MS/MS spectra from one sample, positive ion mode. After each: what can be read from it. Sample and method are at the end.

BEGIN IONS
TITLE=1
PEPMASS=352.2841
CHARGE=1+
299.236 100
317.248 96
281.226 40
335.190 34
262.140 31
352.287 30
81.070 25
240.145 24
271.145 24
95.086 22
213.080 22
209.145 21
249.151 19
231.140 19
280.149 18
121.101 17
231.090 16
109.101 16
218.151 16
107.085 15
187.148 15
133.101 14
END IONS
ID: Composition C21H38NO3+; not identified further. Confidence 1.00. tR 5.3 min.
Peaks: 352.287 = C21H38NO3+ precursor; 317.248 = C21H33O2+; 299.236 = C21H31O+; 281.226 = C21H29+; 187.148 = C14H19+; 133.101 = C10H13+; 121.101 = C9H13+; 109.101 = C8H13+; 107.085 = C8H11+; 95.086 = C7H11+; 81.070 = C6H9+
Candidates, with the chance of each: CC(=O)C1CCC2C3CC(O)C4CC(O)CCC4(C)C3CCC12C as [M+NH4]+, p=0.11; 5alpha-pregnan-3alpha,11beta-diol-20-one, CC(=O)C1CCC2C3CCC4CC(O)CCC4(C)C3C(O)CC12C as [M+NH4]+, p=0.07; CC(O)C1CCC2(N)C3CCC4CC(O)CCC4(C)C3CC(O)C12C as [M+H]+, p=0.06; not listed, p=0.76

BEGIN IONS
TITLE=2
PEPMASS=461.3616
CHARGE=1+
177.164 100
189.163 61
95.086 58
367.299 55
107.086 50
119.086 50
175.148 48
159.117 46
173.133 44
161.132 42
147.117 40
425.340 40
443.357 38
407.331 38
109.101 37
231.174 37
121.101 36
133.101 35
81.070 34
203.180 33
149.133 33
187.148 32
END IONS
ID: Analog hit: Panaxatriol | CC1(C)CCCC(C)(C2CCC3(C)C2C(O)CC2C4(C)CCC(O)C(C)(C)C4C(O)CC23C)O1 | [M+H-H2O]+ | delta +1.9793 | +O -CH2. (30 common, 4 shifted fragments) That gives C29H49O4+. The formula is firmer than the structure. tR 6.1 min.
Peaks: 425.340 = C29H45O2+; 407.331 = C29H43O+; 203.180 = C15H23+; 189.163 = C14H21+; 187.148 = C14H19+; 177.164 = C13H21+; 175.148 = C13H19+; 173.133 = C13H17+; 161.132 = C12H17+; 159.117 = C12H15+; 149.133 = C11H17+; 147.117 = C11H15+; 133.101 = C10H13+; 121.101 = C9H13+; 119.086 = C9H11+; 109.101 = C8H13+; 107.086 = C8H11+; 95.086 = C7H11+; 81.070 = C6H9+

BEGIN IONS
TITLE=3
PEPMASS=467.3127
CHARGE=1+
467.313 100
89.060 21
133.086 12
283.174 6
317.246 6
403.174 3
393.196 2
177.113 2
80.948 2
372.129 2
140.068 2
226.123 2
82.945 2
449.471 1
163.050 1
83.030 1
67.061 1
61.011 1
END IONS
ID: Ion C28H44NaO4+, likely [M+Na]+ of C28H44O4; structure open. Likely class: Prenol lipids. This ion alone may not settle the call. Confidence 0.90. tR 6.9 min.

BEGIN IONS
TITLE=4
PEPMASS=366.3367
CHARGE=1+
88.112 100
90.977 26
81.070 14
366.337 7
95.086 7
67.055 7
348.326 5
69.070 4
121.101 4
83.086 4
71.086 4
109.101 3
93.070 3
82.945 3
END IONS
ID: Ion C23H44NO2+, likely [M+H]+ of C23H43NO2; structure open. Confidence 0.78. tR 6.8 min.
Peaks: 366.337 = C23H44NO2+ precursor; 348.326 = C23H42NO+; 95.086 = C7H11+; 88.112 = C5H14N+; 81.070 = C6H9+; 69.070 = C5H9+; 67.055 = C5H7+
Candidates for C23H43NO2 [M+H]+, with the chance of each: N-pentyl-11-[(2S,3R)-3-pentyloxiran-2-yl]undec-9-enamide, CCCCCNC(=O)CCCCCCCC=CCC1OC1CCCCC, p=0.48; not listed, p=0.52

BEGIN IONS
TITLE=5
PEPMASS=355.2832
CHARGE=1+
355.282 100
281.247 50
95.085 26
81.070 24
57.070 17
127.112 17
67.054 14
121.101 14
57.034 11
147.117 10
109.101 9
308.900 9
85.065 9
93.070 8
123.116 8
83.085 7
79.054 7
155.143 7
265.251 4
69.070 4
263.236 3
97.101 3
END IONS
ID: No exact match. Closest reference: MG 18:1 ([M+H-H2O]+ 339.2894), shifted by +15.9949 (+O). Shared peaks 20, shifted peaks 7. That gives C21H39O4+. The scaffold is a hypothesis. tR 6.7 min.
Peaks: 355.282 = C21H39O4+ precursor; 281.247 = C18H33O2+; 265.251 = C18H33O+; 263.236 = C18H31O+; 127.112 = C8H15O+; 123.116 = C9H15+; 121.101 = C9H13+; 109.101 = C8H13+; 97.101 = C7H13+; 95.085 = C7H11+; 93.070 = C7H9+; 85.065 = C5H9O+; 83.085 = C6H11+; 81.070 = C6H9+; 79.054 = C6H7+; 69.070 = C5H9+; 67.054 = C5H7+; 57.070 = C4H9+; 57.034 = C3H5O+

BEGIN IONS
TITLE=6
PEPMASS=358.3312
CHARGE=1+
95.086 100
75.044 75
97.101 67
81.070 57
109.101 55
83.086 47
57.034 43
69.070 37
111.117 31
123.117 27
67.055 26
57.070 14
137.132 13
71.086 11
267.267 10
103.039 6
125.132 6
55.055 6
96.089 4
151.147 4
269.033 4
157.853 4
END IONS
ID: Ion C21H44NO3+, likely [M+NH4]+ of C21H40O3; structure open. Confidence 0.92. tR 6.9 min.
Peaks: 267.267 = C18H35O+; 137.132 = C10H17+; 125.132 = C9H17+; 123.117 = C9H15+; 111.117 = C8H15+; 109.101 = C8H13+; 103.039 = C4H7O3+; 97.101 = C7H13+; 95.086 = C7H11+; 83.086 = C6H11+; 81.070 = C6H9+; 75.044 = C3H7O2+; 71.086 = C5H11+; 69.070 = C5H9+; 67.055 = C5H7+; 57.070 = C4H9+; 57.034 = C3H5O+; 55.055 = C4H7+

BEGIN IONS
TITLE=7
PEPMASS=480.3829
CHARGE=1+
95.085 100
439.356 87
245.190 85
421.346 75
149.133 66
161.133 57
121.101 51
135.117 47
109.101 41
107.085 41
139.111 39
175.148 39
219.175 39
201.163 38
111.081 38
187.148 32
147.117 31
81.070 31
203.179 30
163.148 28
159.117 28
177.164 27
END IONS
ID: Tentative composition C32H50NO2+. Confidence 0.50. tR 7.3 min.
Peaks: 439.356 = C30H47O2+; 421.346 = C30H45O+; 245.190 = C17H25O+; 219.175 = C15H23O+; 203.179 = C15H23+; 201.163 = C15H21+; 187.148 = C14H19+; 177.164 = C13H21+; 175.148 = C13H19+; 163.148 = C12H19+; 161.133 = C12H17+; 159.117 = C12H15+; 149.133 = C11H17+; 147.117 = C11H15+; 139.111 = C9H15O+; 135.117 = C10H15+; 121.101 = C9H13+; 111.081 = C7H11O+; 109.101 = C8H13+; 107.085 = C8H11+; 95.085 = C7H11+; 81.070 = C6H9+

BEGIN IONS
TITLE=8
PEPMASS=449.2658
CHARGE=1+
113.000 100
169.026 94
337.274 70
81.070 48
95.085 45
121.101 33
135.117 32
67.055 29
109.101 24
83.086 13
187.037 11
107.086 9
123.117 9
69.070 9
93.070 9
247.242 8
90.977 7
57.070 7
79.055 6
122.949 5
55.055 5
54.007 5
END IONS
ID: Ion C22H42O7P+, likely [M+H]+ of C22H41O7P; structure open. Likely class: Glycerophospholipids. Confidence 0.92. tR 7.0 min.
Peaks: 337.274 = C21H37O3+; 247.242 = C18H31+; 187.037 = C4H12O6P+; 169.026 = C4H10O5P+; 135.117 = C10H15+; 123.117 = C9H15+; 121.101 = C9H13+; 113.000 = CH6O4P+; 109.101 = C8H13+; 107.086 = C8H11+; 95.085 = C7H11+; 93.070 = C7H9+; 83.086 = C6H11+; 81.070 = C6H9+; 79.055 = C6H7+; 69.070 = C5H9+; 67.055 = C5H7+; 57.070 = C4H9+; 55.055 = C4H7+
Candidates for C22H41O7P [M+H]+, with the chance of each: CCCCCC=CCC=CCCCCCCCC(=O)OCC(O)COP(=O)(O)OC, p=0.44; CCCCCC=CCC=CCCCCCCCC(=O)OC(CO)COP(=O)(O)OC (in silico), p=0.05; not listed, p=0.51

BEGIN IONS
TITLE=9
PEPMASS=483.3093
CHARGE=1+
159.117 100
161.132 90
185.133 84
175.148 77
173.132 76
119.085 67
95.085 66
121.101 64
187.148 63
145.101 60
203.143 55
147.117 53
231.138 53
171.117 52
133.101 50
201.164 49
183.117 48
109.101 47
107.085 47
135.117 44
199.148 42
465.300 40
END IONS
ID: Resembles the [M+H-H2O]+ spectrum of Arjungenin (CC1(C)CCC2(C(=O)O)CCC3(C)C(=CCC4C5(C)CC(O)C(O)C(C)(CO)C5CCC43C)C2C1O, m/z 487.3418); the precursor differs by -H4. 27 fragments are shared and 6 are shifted. Ion formula C30H43O5+. Treat the relationship as a lead only. tR 5.5 min.
Peaks: 231.138 = C15H19O2+; 201.164 = C15H21+; 199.148 = C15H19+; 187.148 = C14H19+; 185.133 = C14H17+; 183.117 = C14H15+; 175.148 = C13H19+; 173.132 = C13H17+; 171.117 = C13H15+; 161.132 = C12H17+; 159.117 = C12H15+; 147.117 = C11H15+; 145.101 = C11H13+; 135.117 = C10H15+; 133.101 = C10H13+; 121.101 = C9H13+; 119.085 = C9H11+; 109.101 = C8H13+; 95.085 = C7H11+

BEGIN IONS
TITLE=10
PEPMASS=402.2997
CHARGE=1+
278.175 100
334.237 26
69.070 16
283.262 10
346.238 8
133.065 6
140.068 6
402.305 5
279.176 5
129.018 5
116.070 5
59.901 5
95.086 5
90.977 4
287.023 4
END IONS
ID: Ion C25H40NO3+, likely [M+H]+ of C25H39NO3; structure open. Confidence 0.94. tR 7.4 min.
Peaks: 346.238 = C21H32NO3+; 334.237 = C20H32NO3+; 283.262 = C18H35O2+; 278.175 = C16H24NO3+; 133.065 = C9H9O+; 116.070 = C5H10NO2+; 95.086 = C7H11+; 69.070 = C5H9+
Candidates for C25H39NO3 [M+H]+, with the chance of each: CCCCCC1=C(NCC(C)C)C(O)=C(CC=C(C)CCC=C(C)C)C(=O)C1=O, p=0.42; CCCCCC1=C(NCCCC)C(O)=C(CC=C(C)CCC=C(C)C)C(=O)C1=O, p=0.25; CCCCCc1cc(O)c(CC=C(C)CCC=C(C)C)c(O)c1C(=O)NC(C)C, p=0.05; not listed, p=0.28

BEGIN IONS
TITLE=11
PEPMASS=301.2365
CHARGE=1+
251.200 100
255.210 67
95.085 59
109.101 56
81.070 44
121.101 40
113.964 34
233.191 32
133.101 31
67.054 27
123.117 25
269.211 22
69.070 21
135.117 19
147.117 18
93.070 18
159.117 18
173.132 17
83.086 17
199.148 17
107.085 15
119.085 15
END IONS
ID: Ion C17H33O4+, likely [M+H]+ of C17H32O4; structure open. Likely class: Fatty Acyls. Confidence 0.96. tR 5.5 min.
Peaks: 269.211 = C16H29O3+; 251.200 = C16H27O2+; 233.191 = C16H25O+; 199.148 = C15H19+; 159.117 = C12H15+; 147.117 = C11H15+; 135.117 = C10H15+; 133.101 = C10H13+; 123.117 = C9H15+; 121.101 = C9H13+; 119.085 = C9H11+; 109.101 = C8H13+; 107.085 = C8H11+; 95.085 = C7H11+; 93.070 = C7H9+; 83.086 = C6H11+; 81.070 = C6H9+; 69.070 = C5H9+; 67.054 = C5H7+
Candidates for C17H32O4 [M+H]+, with the chance of each: methyl 16-hydroxy-9-oxohexadecanoate, COC(=O)CCCCCCCC(=O)CCCCCCCO, p=0.49; methyl 16-hydroxy-8-oxohexadecanoate, COC(=O)CCCCCCC(=O)CCCCCCCCO, p=0.05; not listed, p=0.46

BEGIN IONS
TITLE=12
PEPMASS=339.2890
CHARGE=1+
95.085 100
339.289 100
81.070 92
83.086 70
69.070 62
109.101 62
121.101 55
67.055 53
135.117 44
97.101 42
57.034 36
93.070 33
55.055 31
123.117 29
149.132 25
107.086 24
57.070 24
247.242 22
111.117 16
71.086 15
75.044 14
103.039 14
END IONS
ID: Composition C21H39O3+; not identified further. Likely class: Glycerolipids. Confidence 1.00. tR 6.5 min.
Peaks: 339.289 = C21H39O3+ precursor; 247.242 = C18H31+; 149.132 = C11H17+; 135.117 = C10H15+; 123.117 = C9H15+; 121.101 = C9H13+; 111.117 = C8H15+; 109.101 = C8H13+; 107.086 = C8H11+; 103.039 = C4H7O3+; 97.101 = C7H13+; 95.085 = C7H11+; 93.070 = C7H9+; 83.086 = C6H11+; 81.070 = C6H9+; 75.044 = C3H7O2+; 71.086 = C5H11+; 69.070 = C5H9+; 67.055 = C5H7+; 57.070 = C4H9+; 57.034 = C3H5O+; 55.055 = C4H7+

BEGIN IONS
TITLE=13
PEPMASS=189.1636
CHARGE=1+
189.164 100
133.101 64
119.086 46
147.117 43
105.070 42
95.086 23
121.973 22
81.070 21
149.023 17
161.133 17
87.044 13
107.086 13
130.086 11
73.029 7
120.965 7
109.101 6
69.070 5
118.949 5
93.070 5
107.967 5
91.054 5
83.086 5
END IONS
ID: Composition C14H21+; not identified further. Confidence 1.00. tR 7.9 min.
Peaks: 189.164 = C14H21+ precursor; 161.133 = C12H17+; 147.117 = C11H15+; 133.101 = C10H13+; 119.086 = C9H11+; 109.101 = C8H13+; 107.086 = C8H11+; 105.070 = C8H9+; 95.086 = C7H11+; 93.070 = C7H9+; 91.054 = C7H7+; 83.086 = C6H11+; 81.070 = C6H9+; 69.070 = C5H9+

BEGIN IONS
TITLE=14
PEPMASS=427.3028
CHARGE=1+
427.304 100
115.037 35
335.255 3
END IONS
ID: Ion C22H44NaO6+, likely [M+Na]+ of C22H44O6; structure open. Confidence 0.96. tR 6.3 min.
Peaks: 427.304 = C22H44NaO6+ precursor; 335.255 = C19H36NaO3+; 115.037 = C3H8NaO3+

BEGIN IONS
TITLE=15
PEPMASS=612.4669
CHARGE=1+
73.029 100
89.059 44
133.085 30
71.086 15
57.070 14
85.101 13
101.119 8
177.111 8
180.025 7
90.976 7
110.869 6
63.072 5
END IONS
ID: Ion C31H66NO10+, likely [M+NH4]+ of C31H62O10; structure open. Confidence 0.97. tR 8.2 min.
Peaks: 177.111 = C8H17O4+; 133.085 = C6H13O3+; 89.059 = C4H9O2+; 85.101 = C6H13+; 73.029 = C3H5O2+; 71.086 = C5H11+; 57.070 = C4H9+

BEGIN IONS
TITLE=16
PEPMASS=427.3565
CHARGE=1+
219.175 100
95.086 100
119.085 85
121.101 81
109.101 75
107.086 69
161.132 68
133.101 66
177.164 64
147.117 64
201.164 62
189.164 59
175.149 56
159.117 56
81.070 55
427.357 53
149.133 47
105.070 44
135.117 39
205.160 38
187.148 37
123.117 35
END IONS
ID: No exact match. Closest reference: 17(21)-Hopen-6-one, CC(C)C1=C2CCC3(C)C(CCC4C5(C)CCCC(C)(C)C5C(=O)CC43C)C2(C)CC1 ([M+H]+ 425.3778), shifted by +1.9793 (+O -CH2). 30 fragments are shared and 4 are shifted. That gives C29H46O2 ([M+H]+). The link is tentative. tR 6.0 min.
Peaks: 427.357 = C29H47O2+ precursor; 219.175 = C15H23O+; 205.160 = C14H21O+; 201.164 = C15H21+; 189.164 = C14H21+; 177.164 = C13H21+; 175.149 = C13H19+; 161.132 = C12H17+; 159.117 = C12H15+; 149.133 = C11H17+; 147.117 = C11H15+; 135.117 = C10H15+; 133.101 = C10H13+; 123.117 = C9H15+; 121.101 = C9H13+; 119.085 = C9H11+; 109.101 = C8H13+; 107.086 = C8H11+; 105.070 = C8H9+; 95.086 = C7H11+; 81.070 = C6H9+

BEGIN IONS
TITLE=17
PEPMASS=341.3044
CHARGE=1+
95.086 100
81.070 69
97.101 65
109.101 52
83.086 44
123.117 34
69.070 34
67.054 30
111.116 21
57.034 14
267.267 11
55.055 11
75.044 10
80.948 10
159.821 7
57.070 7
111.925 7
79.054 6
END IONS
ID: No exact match. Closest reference: MG 18:1 ([M+H-H2O]+ 339.2894), shifted by +2.0157 (+H2). 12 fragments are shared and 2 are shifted. That gives C21H41O3+. Reads as two more hydrogens (a reduced form). The scaffold is a hypothesis. tR 7.0 min.
Peaks: 267.267 = C18H35O+; 123.117 = C9H15+; 111.116 = C8H15+; 109.101 = C8H13+; 97.101 = C7H13+; 95.086 = C7H11+; 83.086 = C6H11+; 81.070 = C6H9+; 79.054 = C6H7+; 69.070 = C5H9+; 67.054 = C5H7+; 57.070 = C4H9+; 57.034 = C3H5O+; 55.055 = C4H7+

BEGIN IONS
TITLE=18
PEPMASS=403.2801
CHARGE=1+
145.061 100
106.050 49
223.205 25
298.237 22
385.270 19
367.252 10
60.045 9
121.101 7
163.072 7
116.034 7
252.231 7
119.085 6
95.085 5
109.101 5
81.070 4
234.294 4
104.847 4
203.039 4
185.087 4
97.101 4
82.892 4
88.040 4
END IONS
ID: Ion C20H39N2O6+, likely [M+H]+ of C20H38N2O6; structure open. Likely class: Carboxylic acids and derivatives. Confidence 0.98. tR 5.7 min.
Peaks: 385.270 = C20H37N2O5+; 298.237 = C17H32NO3+; 252.231 = C16H30NO+; 223.205 = C15H27O+; 163.072 = C5H11N2O4+; 145.061 = C5H9N2O3+; 121.101 = C9H13+; 119.085 = C9H11+; 116.034 = C4H6NO3+; 109.101 = C8H13+; 106.050 = C3H8NO3+; 95.085 = C7H11+; 81.070 = C6H9+; 60.045 = C2H6NO+
Candidates for C20H38N2O6 [M+H]+, with the chance of each: CC(C)CCCCCCCCCC(O)CC(=O)NCC(=O)NC(CO)C(=O)O (in silico), p=0.12; CCCCCCCCCCCCC(O)CC(=O)NCC(=O)NC(CO)C(=O)O (in silico), p=0.06; not listed, p=0.82

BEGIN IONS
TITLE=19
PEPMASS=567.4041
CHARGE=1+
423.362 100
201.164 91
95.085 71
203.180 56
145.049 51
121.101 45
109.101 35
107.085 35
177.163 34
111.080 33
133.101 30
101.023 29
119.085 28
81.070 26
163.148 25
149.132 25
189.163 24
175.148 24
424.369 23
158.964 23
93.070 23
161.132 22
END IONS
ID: Composition C36H55O5+; not identified further. Likely class: Prenol lipids. Confidence 0.97. tR 7.6 min.
Peaks: 424.369 = C30H48O+•; 423.362 = C30H47O+; 203.180 = C15H23+; 201.164 = C15H21+; 189.163 = C14H21+; 177.163 = C13H21+; 175.148 = C13H19+; 163.148 = C12H19+; 161.132 = C12H17+; 149.132 = C11H17+; 145.049 = C6H9O4+; 133.101 = C10H13+; 121.101 = C9H13+; 119.085 = C9H11+; 111.080 = C7H11O+; 109.101 = C8H13+; 107.085 = C8H11+; 101.023 = C4H5O3+; 95.085 = C7H11+; 93.070 = C7H9+; 81.070 = C6H9+

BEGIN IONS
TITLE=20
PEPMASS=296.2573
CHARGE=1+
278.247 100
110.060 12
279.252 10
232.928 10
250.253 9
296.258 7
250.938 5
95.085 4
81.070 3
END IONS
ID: Composition C18H34NO2+; not identified further. Confidence 0.99. tR 6.7 min.
Peaks: 296.258 = C18H34NO2+ precursor; 278.247 = C18H32NO+; 250.253 = C17H32N+; 110.060 = C6H8NO+; 95.085 = C7H11+

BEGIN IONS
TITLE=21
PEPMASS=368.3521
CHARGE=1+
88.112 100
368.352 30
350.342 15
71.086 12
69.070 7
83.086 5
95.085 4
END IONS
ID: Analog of 3-hydroxyhexadecanoyl amylamine (CCCCCCCCCCCCCC(O)CC(=O)NCCCCC); mass difference +26.0157, +C2H2. 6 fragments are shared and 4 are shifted. Ion C23H46NO2+, neutral C23H45NO2. The scaffold is a hypothesis. tR 7.2 min.
Peaks: 368.352 = C23H46NO2+ precursor; 350.342 = C23H44NO+; 95.085 = C7H11+; 88.112 = C5H14N+; 83.086 = C6H11+; 71.086 = C5H11+; 69.070 = C5H9+

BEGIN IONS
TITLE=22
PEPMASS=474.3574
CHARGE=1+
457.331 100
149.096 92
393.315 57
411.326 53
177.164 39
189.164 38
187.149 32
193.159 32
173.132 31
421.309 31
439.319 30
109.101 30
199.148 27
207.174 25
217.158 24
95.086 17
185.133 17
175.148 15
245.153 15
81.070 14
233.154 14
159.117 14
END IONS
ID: Composition C29H48NO4+; not identified further. Confidence 1.00. tR 6.4 min.
Peaks: 457.331 = C29H45O4+; 439.319 = C29H43O3+; 421.309 = C29H41O2+; 411.326 = C28H43O2+; 393.315 = C28H41O+; 245.153 = C16H21O2+; 233.154 = C15H21O2+; 217.158 = C15H21O+; 207.174 = C14H23O+; 199.148 = C15H19+; 193.159 = C13H21O+; 189.164 = C14H21+; 187.149 = C14H19+; 185.133 = C14H17+; 177.164 = C13H21+; 175.148 = C13H19+; 173.132 = C13H17+; 159.117 = C12H15+; 149.096 = C10H13O+; 109.101 = C8H13+; 95.086 = C7H11+; 81.070 = C6H9+

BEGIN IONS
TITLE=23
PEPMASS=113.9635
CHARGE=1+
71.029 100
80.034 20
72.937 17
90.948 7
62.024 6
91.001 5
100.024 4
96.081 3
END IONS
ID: Unassigned. tR 5.6 min.

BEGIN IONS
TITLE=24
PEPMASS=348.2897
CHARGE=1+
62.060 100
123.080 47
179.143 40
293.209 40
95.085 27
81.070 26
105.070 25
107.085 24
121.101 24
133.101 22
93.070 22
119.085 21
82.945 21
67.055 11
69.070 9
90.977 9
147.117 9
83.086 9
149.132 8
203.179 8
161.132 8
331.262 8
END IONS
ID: [M+H]+ of NAE 20:4, C22H37NO2 (rule-based lipid annotation). The chain is known only by its carbons and double bonds. tR 6.9 min.
Peaks: 331.262 = C22H35O2+; 203.179 = C15H23+; 179.143 = C12H19O+; 161.132 = C12H17+; 149.132 = C11H17+; 147.117 = C11H15+; 133.101 = C10H13+; 123.080 = C8H11O+; 121.101 = C9H13+; 119.085 = C9H11+; 107.085 = C8H11+; 105.070 = C8H9+; 95.085 = C7H11+; 93.070 = C7H9+; 83.086 = C6H11+; 81.070 = C6H9+; 69.070 = C5H9+; 67.055 = C5H7+; 62.060 = C2H8NO+

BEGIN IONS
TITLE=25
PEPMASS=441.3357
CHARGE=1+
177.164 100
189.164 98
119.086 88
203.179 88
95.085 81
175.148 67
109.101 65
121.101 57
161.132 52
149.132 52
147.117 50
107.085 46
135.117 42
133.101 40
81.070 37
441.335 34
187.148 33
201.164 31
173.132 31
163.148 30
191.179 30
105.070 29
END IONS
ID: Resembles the [M+H-H2O]+ spectrum of Ursolic acid (CC1CCC2(C(=O)O)CCC3(C)C(=CCC4C5(C)CCC(O)C(C)(C)C5CCC43C)C2C1C, m/z 439.3571); the precursor differs by +O -CH2. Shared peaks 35, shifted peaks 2. Ion formula C29H45O3+. Treat the relationship as a lead only. tR 5.5 min.
Peaks: 441.335 = C29H45O3+ precursor; 203.179 = C15H23+; 201.164 = C15H21+; 191.179 = C14H23+; 189.164 = C14H21+; 187.148 = C14H19+; 177.164 = C13H21+; 175.148 = C13H19+; 173.132 = C13H17+; 163.148 = C12H19+; 161.132 = C12H17+; 149.132 = C11H17+; 147.117 = C11H15+; 135.117 = C10H15+; 133.101 = C10H13+; 121.101 = C9H13+; 119.086 = C9H11+; 109.101 = C8H13+; 107.085 = C8H11+; 105.070 = C8H9+; 95.085 = C7H11+; 81.070 = C6H9+

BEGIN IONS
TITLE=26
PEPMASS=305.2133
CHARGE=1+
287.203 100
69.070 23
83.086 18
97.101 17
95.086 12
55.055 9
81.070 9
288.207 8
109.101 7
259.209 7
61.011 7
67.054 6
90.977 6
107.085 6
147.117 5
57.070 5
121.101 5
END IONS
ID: Ion C16H33O3S+, likely [M+H]+ of C16H32O3S; structure open. Confidence 0.96. tR 5.5 min.
Peaks: 287.203 = C16H31O2S+; 259.209 = C15H31OS+; 147.117 = C11H15+; 121.101 = C9H13+; 109.101 = C8H13+; 107.085 = C8H11+; 97.101 = C7H13+; 95.086 = C7H11+; 83.086 = C6H11+; 81.070 = C6H9+; 69.070 = C5H9+; 67.054 = C5H7+; 61.011 = C2H5S+; 57.070 = C4H9+; 55.055 = C4H7+

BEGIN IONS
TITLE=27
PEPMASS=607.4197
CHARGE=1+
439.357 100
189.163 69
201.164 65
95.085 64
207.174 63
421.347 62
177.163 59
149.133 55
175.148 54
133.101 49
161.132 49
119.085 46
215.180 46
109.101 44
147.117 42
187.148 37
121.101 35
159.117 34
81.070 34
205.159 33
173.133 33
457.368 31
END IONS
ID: Ion C35H59O8+, likely [M+H]+ of C35H58O8; structure open. Likely class: Prenol lipids. Confidence 0.96. tR 5.3 min.
Peaks: 457.368 = C30H49O3+; 439.357 = C30H47O2+; 215.180 = C16H23+; 207.174 = C14H23O+; 205.159 = C14H21O+; 201.164 = C15H21+; 189.163 = C14H21+; 187.148 = C14H19+; 177.163 = C13H21+; 175.148 = C13H19+; 173.133 = C13H17+; 161.132 = C12H17+; 159.117 = C12H15+; 149.133 = C11H17+; 147.117 = C11H15+; 133.101 = C10H13+; 121.101 = C9H13+; 119.085 = C9H11+; 109.101 = C8H13+; 95.085 = C7H11+; 81.070 = C6H9+
Candidates for C35H58O8 [M+H]+, with the chance of each: CC1(C)CC2C3=CCC4C5(C)CCC(O)C(C)(CO)C5CCC4(C)C3(C)CCC2(C)C(OC2OCC(O)C(O)C2O)C1O, p=0.13; CC1(C)CC2C3=CCC4C5(C)CCC(O)C(C)(CO)C5CCC4(C)C3(C)CCC2(C)C(O)C1OC1OCC(O)C(O)C1O, p=0.05; not listed, p=0.82

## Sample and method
Organism or sample type: Mus musculus
Acquired on: Q Exactive
Preparation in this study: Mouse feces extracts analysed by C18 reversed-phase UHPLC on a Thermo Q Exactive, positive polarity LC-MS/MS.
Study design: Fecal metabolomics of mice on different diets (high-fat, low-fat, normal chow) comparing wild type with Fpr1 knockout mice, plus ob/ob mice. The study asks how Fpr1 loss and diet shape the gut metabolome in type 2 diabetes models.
Sample metadata: genotype: wild type; medium: normal chow diet; material: feces
Study: SEED - Fpr1
